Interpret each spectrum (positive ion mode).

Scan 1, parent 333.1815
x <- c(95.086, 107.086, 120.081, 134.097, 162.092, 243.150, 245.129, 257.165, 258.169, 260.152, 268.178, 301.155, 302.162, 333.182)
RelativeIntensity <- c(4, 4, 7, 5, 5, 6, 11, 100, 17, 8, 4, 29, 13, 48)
ion <- c("C7H11+", "C8H11+", "C8H10N+", "C9H12N+", "C10H12NO+", "C15H19N2O+ (C3H6O3 lost)", "C14H17N2O2+ (C4H8O2 lost)", "C16H21N2O+ (C2H4O3 lost)", NA, NA, NA, "C17H21N2O3+ (CH4O lost)", NA, "C18H25N2O4+ (precursor)")
Likely formula C18H24N2O4 ([M+H]+, ion C18H25N2O4+). Confidence 0.95. RT 196 s.

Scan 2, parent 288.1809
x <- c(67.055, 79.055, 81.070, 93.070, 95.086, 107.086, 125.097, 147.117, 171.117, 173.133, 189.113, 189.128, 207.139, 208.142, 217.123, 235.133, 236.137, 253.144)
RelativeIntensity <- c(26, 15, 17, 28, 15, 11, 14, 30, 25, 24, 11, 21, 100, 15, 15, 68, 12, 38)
ion <- c("C5H7+", "C6H7+", "C6H9+", "C7H9+", "C7H11+", "C8H11+", "C8H13O+", "C11H15+", "C13H15+", "C13H17+", "C9H17O4+ (C5H9NO lost)", "C13H17O+ (CH9NO4 lost)", "C13H19O2+ (CH7NO3 lost)", NA, "C14H17O2+ (H9NO3 lost)", "C14H19O3+ (2 H2O + NH3 lost)", NA, "C14H21O4+ (H2O + NH3 lost)")
Likely formula C14H22O5 ([M+NH4]+, ion C14H26NO5+). Confidence 0.98. RT 198 s.

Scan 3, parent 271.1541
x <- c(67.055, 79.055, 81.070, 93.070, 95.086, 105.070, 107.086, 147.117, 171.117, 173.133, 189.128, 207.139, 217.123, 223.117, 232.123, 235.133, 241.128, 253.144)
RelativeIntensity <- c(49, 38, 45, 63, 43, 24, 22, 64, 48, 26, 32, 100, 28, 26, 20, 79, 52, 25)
ion <- c("C5H7+", "C6H7+", "C6H9+", "C7H9+", "C7H11+", "C8H9+", "C8H11+", "C11H15+", "C13H15+", "C13H17+ (CH6O5 lost)", "C13H17O+ (CH6O4 lost)", "C13H19O2+ (CH2O2 + H2O lost)", "C14H17O2+ (3 H2O lost)", NA, NA, "C14H19O3+ (2 H2O lost)", NA, "C14H21O4+ (H2O lost)")
The ion is C14H23O5+. Confidence 0.99. RT 198 s.

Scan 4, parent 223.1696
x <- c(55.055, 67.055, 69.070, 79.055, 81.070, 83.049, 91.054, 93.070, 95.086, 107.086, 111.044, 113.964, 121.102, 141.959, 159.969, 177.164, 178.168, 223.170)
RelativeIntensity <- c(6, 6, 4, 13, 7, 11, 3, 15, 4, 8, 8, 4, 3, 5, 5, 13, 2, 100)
ion <- c("C4H7+", "C5H7+", "C5H9+", "C6H7+", "C6H9+", "C5H7O+", "C7H7+", "C7H9+", "C7H11+", "C8H11+", "C6H7O2+", NA, "C9H13+", NA, NA, "C13H21+ (CH2O2 lost)", NA, "C14H23O2+ (precursor)")
Likely formula C14H22O2 ([M+H]+, ion C14H23O2+). Confidence 0.71. RT 206 s.

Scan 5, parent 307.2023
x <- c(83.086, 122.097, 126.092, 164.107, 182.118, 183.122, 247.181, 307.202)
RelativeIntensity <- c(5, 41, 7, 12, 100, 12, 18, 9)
ion <- c("C6H11+", "C8H12N+", "C7H12NO+", "C10H14NO+", "C10H16NO2+", NA, "C15H23N2O+ (C2H4O2 lost)", "C17H27N2O3+ (precursor)")
Tentative composition C17H27N2O3+. Confidence 0.51. RT 208 s.

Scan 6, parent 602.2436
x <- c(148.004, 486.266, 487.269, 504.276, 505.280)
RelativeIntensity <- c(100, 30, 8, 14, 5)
ion <- c("C2H7NNaO3S+", NA, NA, "C26H43NNaO5S+ (H2O4S lost)", NA)
[M+Na]+ of C26H45NO9S2: taurodeoxycholic acid 3-sulfate, CC(CCC(=O)NCCS(=O)(=O)O)C1CCC2C3CCC4CC(OS(=O)(=O)O)CCC4(C)C3CC(O)C12C, or an isomer much like it. Class: Steroids and steroid derivatives. Confidence 0.96. RT 211 s.
Structure candidates for C26H45NO9S2 [M+Na]+, most likely first: taurodeoxycholic acid 3-sulfate, CC(CCC(=O)NCCS(=O)(=O)O)C1CCC2C3CCC4CC(OS(=O)(=O)O)CCC4(C)C3CC(O)C12C, p=34% | Taurochenodeoxycholic acid 3-sulfate, CC(CCC(=O)NCCS(=O)(=O)O)C1CCC2C3C(O)CC4CC(OS(=O)(=O)O)CCC4(C)C3CCC12C, p=8% | Taurochenodeoxycholic acid 7-sulfate, CC(CCC(=O)NCCS(=O)(=O)O)C1CCC2C3C(OS(=O)(=O)O)CC4CC(O)CCC4(C)C3CCC12C, p=5% | none of these, p=53%

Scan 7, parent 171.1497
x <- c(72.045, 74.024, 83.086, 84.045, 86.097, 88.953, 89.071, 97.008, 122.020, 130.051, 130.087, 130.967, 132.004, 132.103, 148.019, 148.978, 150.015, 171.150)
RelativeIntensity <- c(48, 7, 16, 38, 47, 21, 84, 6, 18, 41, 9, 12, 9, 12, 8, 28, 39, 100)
ion <- c("C3H6NO+ (C6H13N lost)", NA, "C6H11+ (C3H8N2O lost)", "C4H6NO+ (C5H13N lost)", "C5H12N+ (C4H7NO lost)", NA, "C3H9N2O+ (C6H10 lost)", NA, NA, NA, NA, NA, NA, NA, NA, NA, NA, "C9H19N2O+ (precursor)")
Likely formula C9H18N2O ([M+H]+, ion C9H19N2O+). Confidence 0.94. RT 212 s.

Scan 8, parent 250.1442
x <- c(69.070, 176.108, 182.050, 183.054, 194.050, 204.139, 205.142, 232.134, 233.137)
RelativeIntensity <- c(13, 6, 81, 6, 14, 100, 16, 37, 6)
ion <- c("C5H9+", "C11H14NO+ (C3H6O2 lost)", NA, NA, NA, "C13H18NO+ (CH2O2 lost)", NA, "C14H18NO2+ (H2O lost)", NA)
The ion is C14H20NO3+. Confidence 1.00. RT 213 s.

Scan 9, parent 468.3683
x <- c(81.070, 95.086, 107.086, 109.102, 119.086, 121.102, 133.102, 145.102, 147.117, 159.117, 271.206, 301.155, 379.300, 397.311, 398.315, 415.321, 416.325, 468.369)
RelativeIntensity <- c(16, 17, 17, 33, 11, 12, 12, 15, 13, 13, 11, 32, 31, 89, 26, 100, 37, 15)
ion <- c("C6H9+", "C7H11+", "C8H11+", "C8H13+", "C9H11+", "C9H13+", "C10H13+", "C11H13+", "C11H15+", "C12H15+", NA, NA, "C27H39O+ (H11NO4 lost)", "C27H41O2+ (H9NO3 lost)", NA, "C27H43O3+ (2 H2O + NH3 lost)", NA, "C27H50NO5+ (precursor)")
Likely formula C27H46O5 ([M+NH4]+, ion C27H50NO5+). Class: Steroids and steroid derivatives. Confidence 0.94. RT 219 s.

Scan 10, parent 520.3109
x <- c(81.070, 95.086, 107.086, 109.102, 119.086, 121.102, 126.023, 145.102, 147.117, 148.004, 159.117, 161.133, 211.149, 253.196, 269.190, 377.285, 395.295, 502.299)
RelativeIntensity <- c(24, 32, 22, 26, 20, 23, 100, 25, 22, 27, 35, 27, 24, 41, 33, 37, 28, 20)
ion <- c("C6H9+", "C7H11+", "C8H11+", "C8H13+", "C9H11+", "C9H13+", "C2H8NO3S+", "C11H13+", "C11H15+", NA, "C12H15+", "C12H17+", "C16H19+", "C19H25+", "C19H25O+", "C27H37O+", "C27H39O2+", "C29H44NO4S+ (H2O lost)")
Formula only (level 4): ion C29H46NO5S+; adduct uncertain. RT 222 s.

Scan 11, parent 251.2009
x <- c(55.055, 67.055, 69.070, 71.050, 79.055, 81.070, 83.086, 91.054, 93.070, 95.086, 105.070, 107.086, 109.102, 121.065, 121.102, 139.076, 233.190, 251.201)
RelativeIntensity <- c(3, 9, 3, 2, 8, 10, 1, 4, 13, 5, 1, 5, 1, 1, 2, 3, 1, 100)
ion <- c("C4H7+", "C5H7+", "C5H9+", "C4H7O+", "C6H7+", "C6H9+", "C6H11+", "C7H7+", "C7H9+", "C7H11+", "C8H9+", "C8H11+", "C8H13+", "C8H9O+", "C9H13+", "C8H11O2+", "C16H25O+ (H2O lost)", "C16H27O2+ (precursor)")
The ion is C16H27O2+. Confidence 1.00. RT 224 s.

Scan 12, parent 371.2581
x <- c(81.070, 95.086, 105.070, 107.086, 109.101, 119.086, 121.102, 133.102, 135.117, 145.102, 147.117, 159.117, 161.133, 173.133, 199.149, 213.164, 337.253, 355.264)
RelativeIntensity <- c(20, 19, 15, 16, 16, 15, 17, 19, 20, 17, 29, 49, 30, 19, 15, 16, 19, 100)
ion <- c("C6H9+", "C7H11+", "C8H9+", "C8H11+", "C8H13+", "C9H11+", "C9H13+", "C10H13+", "C10H15+", "C11H13+", "C11H15+", "C12H15+", "C12H17+", "C13H17+", "C15H19+", "C16H21+", NA, NA)
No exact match. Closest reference: Muricholic acid, CC(CCC(=O)O)C1CCC2C3C(O)C(O)C4CC(O)CCC4(C)C3CCC12C ([M+H-2H2O]+ 373.2737), shifted by -2.0157 (-H2). That gives C24H35O3+. RT 228 s.

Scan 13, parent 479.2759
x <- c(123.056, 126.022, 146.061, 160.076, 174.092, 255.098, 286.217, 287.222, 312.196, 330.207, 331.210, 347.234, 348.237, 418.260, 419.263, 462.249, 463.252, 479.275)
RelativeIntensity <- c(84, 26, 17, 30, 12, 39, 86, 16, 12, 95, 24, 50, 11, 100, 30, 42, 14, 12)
ion <- c("C6H7N2O+", NA, "C9H8NO+", "C10H10NO+", "C11H12NO+", "C11H15N2O5+", "C19H28NO+", NA, "C20H26NO2+", "C20H28NO3+", NA, "C20H31N2O3+", NA, "C24H36NO5+ (CH3NO2 lost)", NA, "C25H36NO7+ (NH3 lost)", NA, "C25H39N2O7+ (precursor)")
The ion is C25H39N2O7+. Confidence 0.92. RT 240 s.

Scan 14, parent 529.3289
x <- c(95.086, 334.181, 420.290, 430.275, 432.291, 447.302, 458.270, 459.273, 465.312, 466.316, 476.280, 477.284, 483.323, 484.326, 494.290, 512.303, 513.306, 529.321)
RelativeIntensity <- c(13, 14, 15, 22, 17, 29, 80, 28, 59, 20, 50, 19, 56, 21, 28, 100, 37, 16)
ion <- c("C7H11+", NA, "C28H38NO2+", "C29H36NO2+ (CH9NO4 lost)", "C29H38NO2+ (CH7NO4 lost)", "C29H39N2O2+ (CH6O4 lost)", "C30H36NO3+ (H9NO3 lost)", NA, "C29H41N2O3+ (CH2O2 + H2O lost)", NA, "C30H38NO4+ (2 H2O + NH3 lost)", NA, "C29H43N2O4+ (CH2O2 lost)", NA, "C30H40NO5+ (H2O + NH3 lost)", "C30H42NO6+ (NH3 lost)", NA, NA)
Precursor ion composition C30H45N2O6+; no structure assigned. RT 244 s.

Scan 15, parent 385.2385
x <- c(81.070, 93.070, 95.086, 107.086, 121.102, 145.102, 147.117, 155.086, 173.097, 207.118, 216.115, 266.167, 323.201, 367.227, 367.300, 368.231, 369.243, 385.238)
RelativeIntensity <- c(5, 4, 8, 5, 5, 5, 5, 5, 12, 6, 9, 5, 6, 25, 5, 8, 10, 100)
ion <- c("C6H9+", "C7H9+", "C7H11+", "C8H11+", "C9H13+", "C11H13+", "C11H15+", "C12H11+", "C12H13O+", "C16H15+", "C14H16O2+•", "C19H22O+•", "C22H27O2+ (C2H6O2 lost)", "C24H31O3+ (H2O lost)", NA, NA, NA, "C24H33O4+ (precursor)")
The ion is C24H33O4+. Confidence 0.97. RT 251 s.

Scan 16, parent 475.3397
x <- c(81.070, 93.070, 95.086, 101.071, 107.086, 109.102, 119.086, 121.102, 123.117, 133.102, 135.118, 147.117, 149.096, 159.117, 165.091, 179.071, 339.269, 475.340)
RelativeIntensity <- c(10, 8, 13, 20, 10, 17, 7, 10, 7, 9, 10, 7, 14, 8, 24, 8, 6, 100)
ion <- c("C6H9+", "C7H9+", "C7H11+", NA, "C8H11+", "C8H13+", "C9H11+", "C9H13+", "C9H15+", "C10H13+", "C10H15+", "C11H15+", "C10H13O+", "C12H15+", "C10H13O2+", "C10H11O3+", "C24H35O+", "C27H48NaO5+ (precursor)")
Likely formula C27H48O5 ([M+Na]+, ion C27H48NaO5+). Class: Steroids and steroid derivatives. This ion alone may not settle the call. Confidence 0.91. RT 259 s.

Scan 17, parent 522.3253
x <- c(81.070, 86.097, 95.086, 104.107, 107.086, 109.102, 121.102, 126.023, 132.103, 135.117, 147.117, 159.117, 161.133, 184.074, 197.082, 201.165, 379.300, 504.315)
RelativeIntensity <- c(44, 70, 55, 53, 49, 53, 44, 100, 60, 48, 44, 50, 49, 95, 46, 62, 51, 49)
ion <- c("C6H9+", "C5H12N+", "C7H11+", "C5H14NO+", "C8H11+", "C8H13+", "C9H13+", "C2H8NO3S+", "C6H14NO2+", "C10H15+", "C11H15+", "C12H15+", "C12H17+", "C9H12O4+•", "C10H13O4+", "C15H21+", "C27H39O+", "C29H46NO4S+ (H2O lost)")
The ion is best explained as C29H48NO5S+. RT 267 s.

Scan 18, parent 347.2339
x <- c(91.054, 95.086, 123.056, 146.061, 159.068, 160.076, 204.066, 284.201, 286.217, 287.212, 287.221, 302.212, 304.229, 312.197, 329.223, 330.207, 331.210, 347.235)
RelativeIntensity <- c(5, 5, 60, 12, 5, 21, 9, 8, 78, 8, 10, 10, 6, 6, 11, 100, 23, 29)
ion <- c("C7H7+", "C7H11+", "C6H7N2O+", "C9H8NO+", NA, "C10H10NO+", "C11H10NO3+", "C19H26NO+ (CH5NO2 lost)", "C19H28NO+ (CH3NO2 lost)", "C18H27N2O+ (C2H4O2 lost)", NA, "C19H28NO2+ (CH3NO lost)", "C19H30NO2+ (HNCO lost)", "C20H26NO2+ (H2O + NH3 lost)", "C20H29N2O2+ (H2O lost)", "C20H28NO3+ (NH3 lost)", NA, "C20H31N2O3+ (precursor)")
The ion is C20H31N2O3+. Confidence 0.98. RT 277 s.

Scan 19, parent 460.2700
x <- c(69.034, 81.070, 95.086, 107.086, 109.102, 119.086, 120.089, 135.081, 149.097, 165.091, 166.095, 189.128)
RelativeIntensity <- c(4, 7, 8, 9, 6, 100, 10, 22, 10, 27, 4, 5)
ion <- c("C4H5O+", "C6H9+", "C7H11+", "C8H11+", "C8H13+", "C9H11+", NA, "C9H11O+", "C10H13O+", "C10H13O2+", NA, "C13H17O+")
Formula C25H35N5O2 ([M+Na]+), rings plus double bonds: 11. No structure assigned. RT 290 s.

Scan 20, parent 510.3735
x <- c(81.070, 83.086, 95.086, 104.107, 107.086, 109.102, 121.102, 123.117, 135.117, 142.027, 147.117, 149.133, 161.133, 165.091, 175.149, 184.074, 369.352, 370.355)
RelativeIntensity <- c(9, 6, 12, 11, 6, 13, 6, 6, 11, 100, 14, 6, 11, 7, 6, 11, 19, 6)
ion <- c("C6H9+", "C6H11+", "C7H11+", "C5H14NO+", "C8H11+", "C8H13+", "C9H13+", "C9H15+", "C10H15+", "C2H9NO4P+", "C11H15+", "C11H17+", "C12H17+", NA, "C13H19+", "C5H15NO4P+", "C27H45+", NA)
The ion is C29H53NO4P+. Class: Steroids and steroid derivatives. Confidence 1.00. RT 292 s.

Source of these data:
Species: Mus musculus
Acquired on: Q-Exactive
Study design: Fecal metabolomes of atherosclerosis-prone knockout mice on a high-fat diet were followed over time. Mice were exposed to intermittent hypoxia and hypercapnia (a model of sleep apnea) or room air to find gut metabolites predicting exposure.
Material: feces
Project: assorted dataset
Accession: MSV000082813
